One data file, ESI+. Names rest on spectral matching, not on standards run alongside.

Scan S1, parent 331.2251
109.0647;100 C7H9O+
331.2242;19 C21H31O3+ (precursor)
123.0795;11 C8H11O+
253.1934;10 C19H25+ (C2H6O3 lost)
133.0994;9 C10H13+ (C11H18O3 lost)
107.0838;8
313.2137;7 C21H29O2+ (H2O lost)
271.2050;7 C19H27O+ (C2H4O2 lost)
159.1158;7 C12H15+ (C9H16O3 lost)
175.1460;7
295.2060;6
213.1631;6 C16H21+ (C5H10O3 lost)
189.1257;6 C13H17O+ (C8H14O2 lost)
173.1302;5
145.0990;5
183.1132;5
121.0628;5
163.1091;5
185.1311;4 C14H17+ (C7H14O3 lost)
199.1471;4 C15H19+ (C6H12O3 lost)
255.1709;4
117.0702;4
What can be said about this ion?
Tentative: hydroxyprogesterone (C21H30O3, [M+H]+), CC(=O)C1(O)CCC2C3CCC4=CC(=O)CCC4(C)C3CCC21C, or a close isomer. Alternative with the same formula: 17alpha-hydroxyprogesterone (CC(=O)C1(O)CCC2C3CC=C4CC(=O)CCC4(C)C3CCC21C). (Lipids and lipid-like molecules > Steroids and steroid derivatives). tR 6.3 min. Collision energy 24.

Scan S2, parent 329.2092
109.0643;100 C7H9O+
123.0796;15 C8H11O+
253.1927;8 C19H25+ (C2H4O3 lost)
271.2034;7 C19H27O+ (C2H2O2 lost)
159.1162;7 C12H15+ (C9H14O3 lost)
313.2133;6
295.2018;6
105.0684;6 C8H9+
145.1006;5 C11H13+ (C10H16O3 lost)
133.1002;5 C10H13+ (C11H16O3 lost)
269.1888;5 C19H25O+ (C2H4O2 lost)
107.0844;5 C8H11+
173.1310;5 C13H17+ (C8H12O3 lost)
251.1784;4 C19H23+ (C2H6O3 lost)
163.1109;4 C11H15O+ (C10H14O2 lost)
143.0844;4 C11H11+ (C10H18O3 lost)
171.1154;4 C13H15+ (C8H14O3 lost)
What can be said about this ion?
Likely formula C21H28O3 ([M+H]+, ion C21H29O3+). Likely class: Steroids and steroid derivatives. Estimated probability 0.75. tR 6.6 min. Collision energy 24.
Ranked candidates: CC(=O)C12OC1CC1C3CCC4=CC(=O)CCC4(C)C3CCC12C as [M+H]+ (0.22) | CC12CCC(=O)C=C1CCC1C2CCC2(C)C1CCC21OCC1=O as [M+H]+ (0.12) | CC(=O)C1(OO)CCC2C3CCC4=CC(=O)CCC4(C)C3CCC21C as [M+H-H2O]+ (0.06) | 21-Hydroxypregna-4,16-diene-3,20-dione, CC12CCC(=O)C=C1CCC1C2CCC2(C)C(C(=O)CO)=CCC12 as [M+H]+ (0.05) | something else (0.55)

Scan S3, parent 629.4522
109.0639;100 C7H9O+
297.2200;51 C21H29O+
315.2281;45
173.1308;26 C13H17+
123.0791;21 C8H11O+
135.1148;18
119.0854;12 C9H11+
175.1106;11 C12H15O+
186.9596;11
255.2066;9
197.1284;8
191.1398;8
177.1261;6 C12H17O+
255.1673;6
205.1084;6
123.1126;5
187.1434;5
121.1003;5 C9H13+
161.1327;5
199.1423;5
189.1616;5
239.1789;5 C18H23+
189.1088;5
453.2053;4
298.8008;4
111.0778;4
213.0495;4
Best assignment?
The ion is C42H61O4+. Likely class: Steroids and steroid derivatives. Estimated probability 1.00. tR 7.8 min. Collision energy 48.

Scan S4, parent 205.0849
149.0228;100 C8H5O3+ (C4H8 lost)
121.0278;20 C7H5O2+ (C5H8O lost)
191.1390;10
135.1154;10
141.0666;8
133.0519;8
120.0875;8
150.0237;7
180.0293;6
176.1137;5
190.0738;5
172.0329;4
Identity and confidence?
The ion is C12H13O3+. Estimated probability 0.93. tR 8.1 min. Collision energy 14.

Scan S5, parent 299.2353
299.2340;100 C21H31O+ (precursor)
281.2255;89 C21H29+ (H2O lost)
161.1307;84 C12H17+ (C9H14O lost)
131.0848;80 C10H11+ (C11H20O lost)
107.0851;70 C8H11+ (C13H20O lost)
133.1007;54 C10H13+ (C11H18O lost)
159.1152;50 C12H15+ (C9H16O lost)
109.1008;47 C8H13+ (C13H18O lost)
145.0998;46 C11H13+ (C10H18O lost)
271.1422;44
105.0692;41 C8H9+ (C13H22O lost)
149.0951;38 C10H13O+ (C11H18 lost)
135.1166;36 C10H15+ (C11H16O lost)
121.0992;35
119.0840;35 C9H11+ (C12H20O lost)
157.0999;33 C12H13+ (C9H18O lost)
175.1489;31
187.1469;31 C14H19+ (C7H12O lost)
225.0968;29
197.1286;29
147.1154;29 C11H15+ (C10H16O lost)
173.1318;28 C13H17+ (C8H14O lost)
130.0757;28
171.1152;25 C13H15+ (C8H16O lost)
199.1441;25
177.1254;24 C12H17O+ (C9H14 lost)
185.1320;24 C14H17+ (C7H14O lost)
108.0880;24
211.1475;23 C16H19+ (C5H12O lost)
254.1965;22
163.1467;22 C12H19+ (C9H12O lost)
239.1167;22
164.0645;21
282.2265;21
143.0840;20 C11H11+ (C10H20O lost)
189.1221;20
Annotation?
The ion is C21H31O+. Likely class: Steroids and steroid derivatives. Estimated probability 1.00. tR 6.8 min. Collision energy 21.

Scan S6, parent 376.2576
376.2569;100 C21H34N3O3+ (precursor)
302.1846;60 C17H24N3O2+ (C4H10O lost)
293.1831;28 C16H25N2O3+ (C5H9N lost)
292.1990;27 C16H26N3O2+ (C5H8O lost)
209.1275;26 C11H17N2O2+ (C10H17NO lost)
303.1877;16
218.1265;15 C12H16N3O+ (C9H18O2 lost)
126.0537;13 C6H8NO2+
275.1743;8 C16H23N2O2+ (C5H11NO lost)
294.1858;7
210.1292;6
210.1117;6 C11H16NO3+ (C10H18N2 lost)
109.0630;6
125.0692;6
253.1850;5
211.1421;4 C11H19N2O2+ (C10H15NO lost)
105.0682;4
208.1391;4
343.2180;3
315.2281;3
110.0678;3
158.0979;3
260.1449;2
What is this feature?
Likely formula C21H33N3O3 ([M+H]+, ion C21H34N3O3+). Likely class: Benzene and substituted derivatives. Estimated probability 0.91. tR 8.2 min. Collision energy 28.
Ranked candidates for C21H33N3O3 [M+H]+: CC(C)(C)C(=O)Nc1cc(NC(=O)C(C)(C)C)cc(NC(=O)C(C)(C)C)c1 (0.62) | something else (0.38)

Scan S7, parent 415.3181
119.0849;100 C9H11+
133.1000;50 C10H13+
413.2841;40
159.1152;27 C12H15+
135.1143;25
121.0991;24
283.2391;22 C21H31+ (C6H12O3 lost)
147.1161;21 C11H15+
149.1317;18 C11H17+
109.1002;18 C8H13+
105.0679;15
215.1750;14
161.1315;14 C12H17+
151.1113;13 C10H15O+
199.1473;12 C15H19+
253.1918;12
107.0842;11 C8H11+
131.0864;10
241.1947;10 C18H25+ (C9H18O3 lost)
171.1162;10 C13H15+
181.1031;9
162.1347;9
201.1624;9 C15H21+
339.2632;9
123.1142;9
150.1345;8
100.0736;8
225.1636;7
185.1317;7 C14H17+
187.1436;7
117.0683;7 C9H9+
157.0997;7 C12H13+
134.1018;7
163.1089;7
122.1031;7
399.2801;6
Annotation?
The ion is C27H43O3+. Estimated probability 1.00. tR 7.3 min. Collision energy 31.

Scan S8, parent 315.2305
109.0645;100 C7H9O+
315.2299;12 C21H31O2+ (precursor)
123.0797;8 C8H11O+ (C13H20O lost)
109.0999;6 C8H13+
297.2188;5 C21H29O+ (H2O lost)
110.0667;4
What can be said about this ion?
The ion is C21H31O2+. Likely class: Steroids and steroid derivatives. Estimated probability 1.00. tR 7.0 min. Collision energy 23.

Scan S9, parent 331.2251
109.0642;100 C7H9O+
313.2140;16 C21H29O2+ (H2O lost)
159.1162;16 C12H15+ (C9H16O3 lost)
163.1118;12
110.0671;10
295.2005;10
253.1933;8 C19H25+ (C2H6O3 lost)
331.2232;8 C21H31O3+ (precursor)
173.1292;8
123.0788;8 C8H11O+
107.0853;7 C8H11+
133.1009;7 C10H13+ (C11H18O3 lost)
189.1249;7
175.1478;6 C13H19+ (C8H12O3 lost)
121.0658;5
211.1474;5 C16H19+ (C5H12O3 lost)
171.1159;5 C13H15+ (C8H16O3 lost)
161.1311;5 C12H17+ (C9H14O3 lost)
314.2256;5
147.1159;5 C11H15+ (C10H16O3 lost)
217.1565;5 C15H21O+ (C6H10O2 lost)
185.1311;5 C14H17+ (C7H14O3 lost)
105.0687;5 C8H9+
243.1731;4 C17H23O+ (C4H8O2 lost)
What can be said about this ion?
The ion is C21H31O3+. Likely class: Steroids and steroid derivatives. Estimated probability 1.00. tR 8.0 min. Collision energy 24.

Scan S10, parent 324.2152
149.0222;100 C8H5O3+ (C10H25NO lost)
Annotation?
The ion is C18H30NO4+. Likely class: Benzene and substituted derivatives. Estimated probability 0.97. tR 7.2 min. Collision energy 23.

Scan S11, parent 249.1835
193.1210;100 C12H17O2+ (C4H8 lost)
249.1839;95 C16H25O2+ (precursor)
194.1224;15
167.0807;11
165.0662;10
231.1702;7
137.0594;7 C8H9O2+ (C8H16 lost)
121.1002;7 C9H13+ (C7H12O2 lost)
178.0770;6
232.0712;6
177.0654;6
119.0829;5
231.2084;5
223.0721;5
149.1285;5
Annotation?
The ion is C16H25O2+. Estimated probability 0.94. tR 6.7 min. Collision energy 17.

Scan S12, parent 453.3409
114.0901;100 C6H12NO+
209.1635;89 C12H21N2O+
226.1904;41 C12H24N3O+
322.2467;37 C18H32N3O2+ (C6H13NO2 lost)
228.1574;21 C12H22NO3+
210.1666;20
435.3295;19 C24H43N4O3+ (H2O lost)
323.2488;17
453.3397;17 C24H45N4O4+ (precursor)
113.1062;15 C6H13N2+
227.1738;13 C12H23N2O2+
339.2726;9 C18H35N4O2+ (C6H10O2 lost)
115.0932;7
340.2549;7
451.2472;6
340.2694;5
414.2029;5
436.3293;5
229.1626;4
Identity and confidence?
The ion is C24H45N4O4+. Likely class: Lactams. Estimated probability 0.99. tR 6.1 min. Collision energy 33.8.

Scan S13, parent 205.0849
149.0224;100 C8H5O3+ (C4H8 lost)
121.0276;20 C7H5O2+ (C5H8O lost)
150.0277;12
144.0780;4
Best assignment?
The ion is C12H13O3+. Estimated probability 0.99. tR 7.2 min. Collision energy 14.
Ranked candidates for C12H14O4 [M+H-H2O]+: Monobutyl phthalate, CCCCOC(=O)c1ccccc1C(=O)O (0.42) | something else (0.58)

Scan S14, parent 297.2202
297.2189;100 C21H29O+ (precursor)
121.1008;39 C9H13+ (C12H16O lost)
147.1162;34 C11H15+ (C10H14O lost)
105.0696;33 C8H9+ (C13H20O lost)
173.1321;29 C13H17+ (C8H12O lost)
171.1158;27 C13H15+ (C8H14O lost)
133.1002;26 C10H13+ (C11H16O lost)
157.0997;25 C12H13+ (C9H16O lost)
211.1477;20 C16H19+ (C5H10O lost)
239.1763;19
183.1133;19
209.1309;18 C16H17+ (C5H12O lost)
159.1148;18
201.1633;17 C15H21+ (C6H8O lost)
279.2079;16 C21H27+ (H2O lost)
281.2243;14
111.0808;13
135.1151;13 C10H15+ (C11H14O lost)
145.0997;13 C11H13+ (C10H16O lost)
175.1112;13 C12H15O+ (C9H14 lost)
185.1341;12
131.0840;11 C10H11+ (C11H18O lost)
143.0845;11 C11H11+ (C10H18O lost)
107.0866;11
161.0955;10 C11H13O+ (C10H16 lost)
134.1033;10
253.1927;10 C19H25+ (C2H4O lost)
223.1494;10
149.1053;10
109.0630;10
155.0842;10 C12H11+ (C9H18O lost)
225.1600;9
169.0993;9 C13H13+ (C8H16O lost)
174.1353;9
187.1443;9
161.1293;9
Annotation?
The ion is C21H29O+. Estimated probability 1.00. tR 7.6 min. Collision energy 21.
Ranked candidates: 16-Dehydropregnenolone, CC(=O)C1=CCC2C3CC=C4CC(O)CCC4(C)C3CCC12C as [M+H-H2O]+ (0.26) | C#CC1CCC2(C)C(=CCC3C4CCC(=O)C4(C)CCC32)C1 as [M+H]+ (0.04) | CC=C1CCC2C3CC=C4C=CCCC4(C)C3C(=O)CC12C as [M+H]+ (0.03) | something else (0.67)

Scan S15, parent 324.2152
149.0226;100 C8H5O3+ (C10H25NO lost)
150.0238;10
163.1066;5
123.1174;4
Which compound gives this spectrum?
The ion is C18H30NO4+. Likely class: Benzene and substituted derivatives. Estimated probability 0.97. tR 7.7 min. Collision energy 23.
Ranked candidates for C18H26O4 [M+NH4]+: Dipentyl phthalate, CCCCCOC(=O)c1ccccc1C(=O)OCCCCC (0.30) | something else (0.70)

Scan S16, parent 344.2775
240.2302;100 C15H30NO+ (C4H8O3 lost)
344.2760;68 C19H38NO4+ (precursor)
144.1007;63 C7H14NO2+
183.1720;60
285.2005;42
123.1166;19 C9H15+
100.1190;17
129.0686;17 C10H9+
187.1218;17
286.2159;16
163.1429;16
157.0425;12
151.1089;11
229.0968;10
315.2264;8
268.1785;8
173.1258;8
116.0535;8
203.1084;7
229.8905;6
109.0621;6
184.1765;6
109.1001;6 C8H13+
268.1396;6
146.1039;5
149.0948;5 C10H13O+ (C9H25NO3 lost)
266.9149;5
198.1312;5
254.1445;5
210.1911;4
What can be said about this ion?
The ion is C19H38NO4+. Likely class: Fatty Acyls. Estimated probability 1.00. tR 6.8 min. Collision energy 25.

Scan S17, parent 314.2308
155.1420;100 C10H19O+ (C7H13NO3 lost)
144.1008;100 C7H14NO2+ (C10H18O2 lost)
257.1730;84 C14H25O4+ (C3H7N lost)
109.0637;40 C7H9O+
173.1528;23 C10H21O2+ (C7H11NO2 lost)
123.0797;19 C8H11O+ (C9H21NO3 lost)
107.0847;19 C8H11+
129.0771;15
137.1319;13 C10H17+ (C7H15NO4 lost)
103.0756;13 C5H11O2+
295.2023;12
105.0683;12 C8H9+
314.2267;11
157.0996;9 C12H13+ (C5H19NO4 lost)
255.1709;9
253.1918;8
171.1151;8 C13H15+ (C4H17NO4 lost)
209.1295;8
197.1299;8
137.0957;8 C9H13O+ (C8H19NO3 lost)
145.1012;8
272.2047;8
239.1388;7
189.1242;7
169.0990;7
173.1305;7
121.0999;6 C9H13+ (C8H19NO4 lost)
177.1259;6
161.1305;6
271.2023;6
147.1161;6 C11H15+ (C6H17NO4 lost)
199.1500;6
172.1189;5
121.0627;5
135.1166;5 C10H15+ (C7H17NO4 lost)
133.0997;5 C10H13+ (C7H19NO4 lost)
Best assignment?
The ion is C17H32NO4+. Likely class: Fatty Acyls. Estimated probability 0.95. tR 6.2 min. Collision energy 23.

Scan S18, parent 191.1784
135.1159;100 C10H15+ (C4H8 lost)
191.1776;40 C14H23+ (precursor)
121.1008;28 C9H13+ (C5H10 lost)
119.0843;21 C9H11+ (C5H12 lost)
107.0854;15 C8H11+ (C6H12 lost)
136.1185;10
149.1302;10
105.0693;8 C8H9+ (C6H14 lost)
133.0997;7 C10H13+ (C4H10 lost)
109.1035;7
108.0892;5
132.9718;5
What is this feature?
The ion is C14H23+. Estimated probability 0.99. tR 6.6 min. Collision energy 13.

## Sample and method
Source: Homo sapiens
Mass spectrometer: Agilent 6550 QTOF
Sample: material: follicular fluid; method: RPLC positive mode; clinical group: unexplained infertility; fertility status: UI; sample source: Follicular fluid
Data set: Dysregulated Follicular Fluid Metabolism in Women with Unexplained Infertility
